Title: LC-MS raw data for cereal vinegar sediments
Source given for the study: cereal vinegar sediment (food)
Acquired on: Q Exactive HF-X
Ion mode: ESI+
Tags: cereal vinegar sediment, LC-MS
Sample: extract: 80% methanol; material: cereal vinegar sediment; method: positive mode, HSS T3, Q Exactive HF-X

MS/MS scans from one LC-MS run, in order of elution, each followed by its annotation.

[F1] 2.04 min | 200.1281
Top: 200.128 [C10H18NO3+ (precursor)] | High: 154.087 [C8H12NO2+] | Mid: 98.985 / 127.016 / 182.082 / 182.118 [C10H16NO2+] | Low: 97.029 [C5H5O2+] / 123.045 [C7H7O2+] / 123.056 / 126.092 [C7H12NO+] / 128.951 / 136.076 [C8H10NO+] / 152.071 [C8H10NO2+] / 156.066 [C7H10NO3+] / 172.097 [C8H14NO3+] / 176.975 / 176.998 / 183.079
Annotation: Ion formula C10H18NO3+; adduct and structure open.

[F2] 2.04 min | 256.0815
Top: 97.029 [C5H5O2+] | Mid: 130.050 [C5H8NO3+] / 142.050 [C6H8NO3+] / 238.072 [C11H12NO5+] / 256.084 [C11H14NO6+ (precursor)] | Low: 84.045 [C4H6NO+] / 109.029 [C6H5O2+] / 114.056 [C5H8NO2+] / 127.040 [C6H7O3+] / 192.066 [C10H10NO3+] / 226.072 [C10H12NO5+]
Annotation: Ion formula C11H14NO6+; adduct and structure open. Likely class: Carboxylic acids and derivatives.

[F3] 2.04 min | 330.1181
Top: 330.119 [C14H20NO8+ (precursor)] | Mid: 73.029 [C3H5O2+] / 85.029 [C4H5O2+] / 97.029 [C5H5O2+] / 115.040 [C5H7O3+] / 127.039 [C6H7O3+] / 198.076 / 222.077 [C11H12NO4+] / 284.116 / 294.098 [C14H16NO6+] / 312.109 [C14H18NO7+] | Low: 81.034 [C5H5O+] / 104.107 [C5H14NO+] / 126.056 [C6H8NO2+] / 145.050 [C6H9O4+] / 169.062 / 176.072 [C10H10NO2+] / 264.088 [C13H14NO5+]
Annotation: Ion formula C14H20NO8+; adduct and structure open.

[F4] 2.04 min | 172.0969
Top: 126.092 [C7H12NO+] / 172.097 [C8H14NO3+ (precursor)] | Mid: 84.082 [C5H10N+] / 126.056 [C6H8NO2+] | Low: 86.061 [C4H8NO+] / 98.061 [C5H8NO+] / 98.097 [C6H12N+] / 144.102 [C7H14NO2+] / 149.003 / 154.087 [C8H12NO2+]
Annotation: Ion formula C8H14NO3+; adduct and structure open. Likely class: Carboxylic acids and derivatives.

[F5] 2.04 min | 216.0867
Top: 84.082 [C5H10N+] / 136.076 [C8H10NO+] / 154.087 [C8H12NO2+] | High: 72.082 [C4H10N+] / 198.113 / 216.090 [C9H14NO5+ (precursor)] | Mid: 85.029 [C4H5O2+] / 86.097 [C5H12N+] / 108.081 [C7H10N+] / 114.092 [C6H12NO+] / 126.092 [C7H12NO+] / 137.060 [C8H9O2+] / 156.102 / 170.081 [C8H12NO3+] / 198.079 | Low: 97.029 [C5H5O2+] / 127.040 [C6H7O3+] / 199.072
Annotation: C9H14NO5+; most likely C9H13NO5 as [M+H]+. No structure assigned.
